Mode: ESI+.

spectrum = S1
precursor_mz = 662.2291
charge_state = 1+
71.0497/8 C4H7O+
85.0289/15 C4H5O2+
129.0546/13 C6H9O3+
143.0339/12 C6H7O4+
153.0546/42 C8H9O3+
167.0338/4
185.0444/4
195.0651/100 C10H11O4+
209.0451/8 C10H9O5+
271.0809/4 C12H15O7+
Annotation: C28H40NO17+; most likely C28H36O17 as [M+NH4]+. No structure assigned. Confidence 0.98. Retention time: 213 s.

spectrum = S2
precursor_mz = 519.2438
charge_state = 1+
85.0290/33 C4H5O2+
87.0445/38 C4H7O2+
97.0291/36 C5H5O2+
115.0393/62 C5H7O3+
133.0496/59 C5H9O4+
147.1171/30 C11H15+
151.0756/36 C9H11O2+
163.1117/42 C11H15O+
189.1273/62 C13H17O+
207.1378/100 C13H19O2+
Annotation: C24H39O12+; most likely C24H38O12 as [M+H]+. No structure assigned. Confidence 0.92. Retention time: 220 s.
Structure candidates for C24H38O12 [M+H]+, most likely first: CC(=O)C=CC12OC1(C)CC(OC1OC(COC3OCC(O)(CO)C3O)C(O)C(O)C1O)CC2(C)C: 44%; CC(=O)C=C=C1C(C)(C)CC(O)CC1(C)OC1OC(COC2OCC(O)(CO)C2O)C(O)C(O)C1O: 3%; none of these: 53%

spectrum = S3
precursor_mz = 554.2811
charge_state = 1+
97.0288/23 C5H5O2+
109.1014/20 C8H13+
115.0392/47 C5H7O3+
133.0496/45 C5H9O4+
137.0962/31 C9H13O+
147.1170/20 C11H15+
151.1119/26 C10H15O+
189.1273/27 C13H17O+
207.1381/100 C13H19O2+
225.1485/77 C13H21O3+
Annotation: C24H44NO13+; most likely C24H40O13 as [M+NH4]+. No structure assigned. Confidence 0.99. Retention time: 221 s.

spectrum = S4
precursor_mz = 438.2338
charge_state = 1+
109.1022/5 C8H13+
126.8642/5
153.1269/13 C10H17O+
207.8588/5
213.1490/6 C12H21O3+
241.1434/100 C13H21O4+
259.1535/30 C13H23O5+
336.3053/7
336.3427/11
336.3958/7
Annotation: C19H36NO10+; most likely C19H32O10 as [M+NH4]+. No structure assigned. Confidence 0.93. Retention time: 223 s.

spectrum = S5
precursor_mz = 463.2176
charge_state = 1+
85.0289/3
93.0703/5 C7H9+
97.0288/2
111.0443/2
121.1014/6 C9H13+
127.0389/2
149.0961/100 C10H13O+
167.1066/19 C10H15O2+
293.1381/9
311.1486/19 C16H23O6+
Annotation: Best ion formula, uncertain: C21H35O11+. Confidence 0.84. Retention time: 228 s.

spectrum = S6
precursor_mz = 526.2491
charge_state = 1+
81.0706/18 C6H9+
121.1014/25 C9H13+
149.0960/100 C10H13O+
167.1068/53 C10H15O2+
293.1384/23
299.1279/13
311.1489/89
317.1388/45
329.1594/42 C16H25O7+
336.3207/11
Annotation: C22H40NO13+; most likely C22H36O13 as [M+NH4]+. No structure assigned. Confidence 0.95. Retention time: 228 s.
Structure candidates for C22H36O13 [M+NH4]+, most likely first: 6-O-Oleuropeoylsucrose, CC(C)(O)C1CC=C(C(=O)OCC2OC(OC3(CO)OC(CO)C(O)C3O)C(O)C(O)C2O)CC1: 39%; none of these: 61%

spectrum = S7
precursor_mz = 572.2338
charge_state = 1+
137.0597/100 C8H9O2+
279.1019/7 C18H15O3+
285.1118/17 C17H17O4+
297.1119/11 C18H17O4+
309.1119/18 C19H17O4+
311.1277/10 C19H19O4+
327.1220/11
329.1385/5 C19H21O5+
345.1328/57 C19H21O6+
345.1742/4 C13H29O10+
Annotation: C26H38NO13+; most likely C26H34O13 as [M+NH4]+. No structure assigned. Confidence 0.97. Retention time: 231 s.
Structure candidates for C26H34O13 [M+NH4]+, most likely first: COc1cc(C2OCC(O)(Cc3ccc(OC4OC(CO)C(O)C(O)C4O)c(OC)c3)C2(O)CO)ccc1O: 6%; COc1cc(CC2(O)COC(c3ccc(OC4OC(CO)C(O)C(O)C4O)c(OC)c3)C2(O)CO)ccc1O: 4%; none of these: 90%

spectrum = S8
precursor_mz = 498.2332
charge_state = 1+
81.0704/14 C6H9+
134.0600/6 C8H8NO+
149.0961/33 C10H13O+
152.0705/58 C8H10NO2+
167.1067/9 C10H15O2+
170.0811/99 C8H12NO3+
293.1389/7 C16H21O5+
462.2116/9 C24H32NO8+
480.2225/34 C24H34NO9+
498.2324/100 C24H36NO10+ precursor
Annotation: The ion is C24H36NO10+. Class: Saccharolipids. Confidence 0.96. Retention time: 233 s.

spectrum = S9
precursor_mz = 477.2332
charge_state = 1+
81.0705/3
85.0290/2
93.0703/5 C7H9+
111.0444/2
121.1013/7 C9H13+
131.0703/3
149.0961/100 C10H13O+
167.1066/17 C10H15O2+
293.1378/7
311.1486/18 C16H23O6+
Annotation: The ion is C22H37O11+. Another ion of the same compound would help confirm this. Confidence 0.93. Retention time: 233 s.

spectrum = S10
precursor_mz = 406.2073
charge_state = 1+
85.0288/4 C4H5O2+
85.0653/42 C5H9O+
131.0857/9 C10H11+
145.1014/5 C11H13+
149.0961/10 C10H13O+
163.1116/6 C11H15O+
167.1066/14 C10H15O2+
191.1065/37 C12H15O2+
209.1170/70 C12H17O3+
227.1276/100 C12H19O4+
Annotation: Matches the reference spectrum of 12:4+3O fatty acyl hexoside. Formula C18H28O9, ion [M+NH4]+, structure O=C(O)CC1CCC(=O)C1CC=CCCOC1OC(CO)C(O)C(O)C1O. Regioisomers cannot be ruled out by MS2. Belongs to Fatty Acyls. Retention time: 233 s.

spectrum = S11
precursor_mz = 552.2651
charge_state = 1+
87.0446/28 C4H7O2+
97.0288/38 C5H5O2+
115.0393/68 C5H7O3+
123.0807/24 C8H11O+
133.0497/65 C5H9O4+
163.1116/100 C11H15O+
167.1064/34 C10H15O2+
205.1223/51 C13H17O2+
223.1327/87 C13H19O3+
241.1432/52 C13H21O4+
Annotation: C24H42NO13+; most likely C24H38O13 as [M+NH4]+. No structure assigned. Confidence 1.00. Retention time: 236 s.
Structure candidates for C24H38O13 [M+NH4]+, most likely first: CC(=O)C=CC12OC(CC1(C)OC1OC(COC3OCC(O)(CO)C3O)C(O)C(O)C1O)C(O)C2(C)C: 7%; CC(=O)C=CC12OC1(C)C(O)C(OC1OC(COC3OCC(O)(CO)C3O)C(O)C(O)C1O)CC2(C)C (in silico): 3%; none of these: 90%

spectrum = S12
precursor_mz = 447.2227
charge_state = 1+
81.0704/3
93.0703/5 C7H9+
101.0601/4 C5H9O2+
111.0444/3
121.1013/7 C9H13+
127.0390/2
149.0961/100 C10H13O+
167.1066/18 C10H15O2+
293.1381/10
311.1486/19 C16H23O6+
Annotation: The ion is C21H35O10+. Class: Saccharolipids. Confidence 0.95. Retention time: 240 s.

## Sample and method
Species: Salvia apiana
Acquired on: Orbitrap Fusion
Study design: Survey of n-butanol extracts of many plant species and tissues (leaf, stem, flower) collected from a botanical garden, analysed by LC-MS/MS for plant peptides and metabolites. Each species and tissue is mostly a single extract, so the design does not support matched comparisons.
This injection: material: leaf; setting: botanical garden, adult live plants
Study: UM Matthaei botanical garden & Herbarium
